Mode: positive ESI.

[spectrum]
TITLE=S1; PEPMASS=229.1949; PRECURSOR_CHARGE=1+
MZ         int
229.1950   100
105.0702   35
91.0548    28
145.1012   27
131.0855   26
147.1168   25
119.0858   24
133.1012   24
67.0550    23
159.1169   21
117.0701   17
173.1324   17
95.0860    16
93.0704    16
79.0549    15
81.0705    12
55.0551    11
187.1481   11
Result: Ion formula C17H25+; adduct and structure open. CE 27.5.
Fragment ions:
55.0551: C4H7+ (C13H18 lost)
67.0550: C5H7+ (C12H18 lost)
79.0549: C6H7+ (C11H18 lost)
81.0705: C6H9+ (C11H16 lost)
91.0548: C7H7+ (C10H18 lost)
93.0704: C7H9+ (C10H16 lost)
95.0860: C7H11+ (C10H14 lost)
105.0702: C8H9+ (C9H16 lost)
117.0701: C9H9+ (C8H16 lost)
119.0858: C9H11+ (C8H14 lost)
131.0855: C10H11+ (C7H14 lost)
133.1012: C10H13+ (C7H12 lost)
145.1012: C11H13+ (C6H12 lost)
147.1168: C11H15+ (C6H10 lost)
159.1169: C12H15+ (C5H10 lost)
173.1324: C13H17+ (C4H8 lost)
187.1481: C14H19+ (C3H6 lost)
229.1950: precursor

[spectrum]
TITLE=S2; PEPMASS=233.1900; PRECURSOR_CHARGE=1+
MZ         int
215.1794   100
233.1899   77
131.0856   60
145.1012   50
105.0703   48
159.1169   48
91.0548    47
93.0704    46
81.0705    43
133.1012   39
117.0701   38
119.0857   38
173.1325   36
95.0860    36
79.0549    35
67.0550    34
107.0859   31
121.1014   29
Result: Ion formula C16H25O+; adduct and structure open. CE 27.5.
Fragment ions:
67.0550: C5H7+ (C11H18O lost)
79.0549: C6H7+ (C10H18O lost)
81.0705: C6H9+ (C10H16O lost)
91.0548: C7H7+ (C9H18O lost)
93.0704: C7H9+ (C9H16O lost)
95.0860: C7H11+ (C9H14O lost)
105.0703: C8H9+ (C8H16O lost)
107.0859: C8H11+ (C8H14O lost)
117.0701: C9H9+ (C7H16O lost)
119.0857: C9H11+ (C7H14O lost)
121.1014: C9H13+ (C7H12O lost)
131.0856: C10H11+ (C6H14O lost)
133.1012: C10H13+ (C6H12O lost)
145.1012: C11H13+ (C5H12O lost)
159.1169: C12H15+ (C4H10O lost)
173.1325: C13H17+ (C3H8O lost)
215.1794: C16H23+ (H2O lost)
233.1899: precursor

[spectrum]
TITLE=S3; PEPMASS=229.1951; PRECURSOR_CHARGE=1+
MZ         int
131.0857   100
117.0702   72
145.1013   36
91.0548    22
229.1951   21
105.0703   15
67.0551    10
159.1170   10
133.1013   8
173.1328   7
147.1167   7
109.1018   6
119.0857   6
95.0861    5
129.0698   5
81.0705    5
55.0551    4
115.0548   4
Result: Ion formula C17H25+; adduct and structure open. CE 27.5.
Fragment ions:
55.0551: C4H7+ (C13H18 lost)
67.0551: C5H7+ (C12H18 lost)
81.0705: C6H9+ (C11H16 lost)
91.0548: C7H7+ (C10H18 lost)
95.0861: C7H11+ (C10H14 lost)
105.0703: C8H9+ (C9H16 lost)
109.1018: C8H13+ (C9H12 lost)
115.0548: C9H7+ (C8H18 lost)
117.0702: C9H9+ (C8H16 lost)
119.0857: C9H11+ (C8H14 lost)
129.0698: C10H9+ (C7H16 lost)
131.0857: C10H11+ (C7H14 lost)
133.1013: C10H13+ (C7H12 lost)
145.1013: C11H13+ (C6H12 lost)
147.1167: C11H15+ (C6H10 lost)
159.1170: C12H15+ (C5H10 lost)
173.1328: C13H17+ (C4H8 lost)
229.1951: precursor

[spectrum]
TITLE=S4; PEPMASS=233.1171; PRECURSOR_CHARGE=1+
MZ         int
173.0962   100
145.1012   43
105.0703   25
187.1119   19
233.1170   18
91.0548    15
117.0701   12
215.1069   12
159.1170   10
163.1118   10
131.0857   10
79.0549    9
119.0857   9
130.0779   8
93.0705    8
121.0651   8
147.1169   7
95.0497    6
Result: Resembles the [M+H]+ spectrum of Leucodin (CC1=C2C(=O)CC(C)=C2C2OC(=O)C(C)C2CC1, m/z 247.1329); the precursor differs by -CH2. (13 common, 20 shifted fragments) That gives C14H16O3 ([M+H]+). Reads as one CH2 fewer (demethylated form or lower homolog). The formula is firmer than the structure. CE 27.5.
Fragment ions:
79.0549: C6H7+ (C8H10O3 lost)
91.0548: C7H7+ (C7H10O3 lost)
93.0705: C7H9+ (C7H8O3 lost)
95.0497: C6H7O+ (C8H10O2 lost)
105.0703: C8H9+ (C6H8O3 lost)
117.0701: C9H9+ (C5H8O3 lost)
119.0857: C9H11+ (C5H6O3 lost)
121.0651: C8H9O+ (C6H8O2 lost)
131.0857: C10H11+ (C4H6O3 lost)
145.1012: C11H13+ (C3H4O3 lost)
159.1170: C12H15+ (C2H2O3 lost)
163.1118: C11H15O+ (C3H2O2 lost)
173.0962: C12H13O+ (C2H4O2 lost)
187.1119: C13H15O+ (CH2O2 lost)
215.1069: C14H15O2+ (H2O lost)
233.1170: precursor

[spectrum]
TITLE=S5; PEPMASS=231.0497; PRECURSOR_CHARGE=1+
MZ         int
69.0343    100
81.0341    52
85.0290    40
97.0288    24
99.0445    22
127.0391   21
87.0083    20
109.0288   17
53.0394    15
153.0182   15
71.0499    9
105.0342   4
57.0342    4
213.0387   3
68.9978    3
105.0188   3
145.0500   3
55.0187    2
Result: Ion formula C9H11O7+; adduct and structure open. CE 27.5.
Fragment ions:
53.0394: C4H5+ (C5H6O7 lost)
57.0342: C3H5O+ (C6H6O6 lost)
69.0343: C4H5O+ (C5H6O6 lost)
71.0499: C4H7O+ (C5H4O6 lost)
81.0341: C5H5O+ (C4H6O6 lost)
85.0290: C4H5O2+ (C5H6O5 lost)
87.0083: C3H3O3+ (C6H8O4 lost)
97.0288: C5H5O2+ (C4H6O5 lost)
99.0445: C5H7O2+ (C4H4O5 lost)
105.0342: C7H5O+ (C2H6O6 lost)
109.0288: C6H5O2+ (C3H6O5 lost)
127.0391: C6H7O3+ (C3H4O4 lost)
153.0182: C7H5O4+ (C2H6O3 lost)
Chance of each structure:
O=C(O)CC(=O)OCC1OC(O)C(O)C(O)C1O as [M+H-2H2O]+, p=0.44
O=C1CC(=O)OC2C(O)C(O)OC(CO1)C2O as [M+H-H2O]+, p=0.05
none of these, p=0.51

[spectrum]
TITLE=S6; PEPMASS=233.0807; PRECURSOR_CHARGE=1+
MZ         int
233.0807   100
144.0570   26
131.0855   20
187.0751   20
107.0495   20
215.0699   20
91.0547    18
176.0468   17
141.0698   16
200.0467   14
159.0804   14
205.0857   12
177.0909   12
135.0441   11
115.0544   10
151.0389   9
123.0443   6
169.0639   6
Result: Ion formula C13H13O4+; adduct and structure open. CE 27.5.
Fragment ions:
91.0547: C7H7+ (C6H6O4 lost)
107.0495: C7H7O+ (C6H6O3 lost)
115.0544: C9H7+ (C4H6O4 lost)
123.0443: C7H7O2+ (C6H6O2 lost)
131.0855: C10H11+ (C3H2O4 lost)
135.0441: C8H7O2+ (C5H6O2 lost)
141.0698: C11H9+ (C2H4O4 lost)
144.0570: C10H8O+•
151.0389: C8H7O3+ (C5H6O lost)
159.0804: C11H11O+ (C2H2O3 lost)
176.0468: C10H8O3+•
177.0909: C11H13O2+ (C2O2 lost)
187.0751: C12H11O2+ (CH2O2 lost)
200.0467: C12H8O3+•
205.0857: C12H13O3+ (CO lost)
215.0699: C13H11O3+ (H2O lost)
233.0807: precursor

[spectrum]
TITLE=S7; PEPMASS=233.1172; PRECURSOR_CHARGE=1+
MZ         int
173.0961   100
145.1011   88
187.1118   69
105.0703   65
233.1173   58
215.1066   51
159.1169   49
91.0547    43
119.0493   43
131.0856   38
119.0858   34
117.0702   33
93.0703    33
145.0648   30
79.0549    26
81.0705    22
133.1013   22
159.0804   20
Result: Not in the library, but it fragments like Leucodin (CC1=C2C(=O)CC(C)=C2C2OC(=O)C(C)C2CC1) offset by -14.0157 = -CH2. (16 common, 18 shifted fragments) Likely C14H16O3, observed as [M+H]+. Likely change: one CH2 fewer (demethylated form or lower homolog). The scaffold is a hypothesis. CE 27.5.
Fragment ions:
79.0549: C6H7+ (C8H10O3 lost)
81.0705: C6H9+ (C8H8O3 lost)
91.0547: C7H7+ (C7H10O3 lost)
93.0703: C7H9+ (C7H8O3 lost)
105.0703: C8H9+ (C6H8O3 lost)
117.0702: C9H9+ (C5H8O3 lost)
119.0493: C8H7O+ (C6H10O2 lost)
119.0858: C9H11+ (C5H6O3 lost)
131.0856: C10H11+ (C4H6O3 lost)
133.1013: C10H13+ (C4H4O3 lost)
145.0648: C10H9O+ (C4H8O2 lost)
145.1011: C11H13+ (C3H4O3 lost)
159.0804: C11H11O+ (C3H6O2 lost)
159.1169: C12H15+ (C2H2O3 lost)
173.0961: C12H13O+ (C2H4O2 lost)
187.1118: C13H15O+ (CH2O2 lost)
215.1066: C14H15O2+ (H2O lost)
233.1173: precursor

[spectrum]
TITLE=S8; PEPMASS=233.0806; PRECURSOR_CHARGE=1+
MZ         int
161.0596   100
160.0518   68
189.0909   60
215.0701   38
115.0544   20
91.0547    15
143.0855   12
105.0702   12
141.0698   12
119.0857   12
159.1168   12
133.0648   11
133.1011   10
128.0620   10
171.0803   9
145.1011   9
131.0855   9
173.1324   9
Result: Ion formula C13H13O4+; adduct and structure open. CE 27.5.
Fragment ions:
91.0547: C7H7+ (C6H6O4 lost)
105.0702: C8H9+ (C5H4O4 lost)
115.0544: C9H7+ (C4H6O4 lost)
119.0857: C9H11+ (C4H2O4 lost)
131.0855: C10H11+ (C3H2O4 lost)
133.0648: C9H9O+ (C4H4O3 lost)
133.1011: C10H13+ (C3O4 lost)
141.0698: C11H9+ (C2H4O4 lost)
143.0855: C11H11+ (C2H2O4 lost)
145.1011: C11H13+ (C2O4 lost)
160.0518: C10H8O2+•
161.0596: C10H9O2+ (C3H4O2 lost)
171.0803: C12H11O+ (CH2O3 lost)
189.0909: C12H13O2+ (CO2 lost)
215.0701: C13H11O3+ (H2O lost)

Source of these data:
Organism listed for the study: Morus alba
Acquired on: Q Exactive
Project: Reference metabolome of Morus alba, several tissues, redundant spectra removed
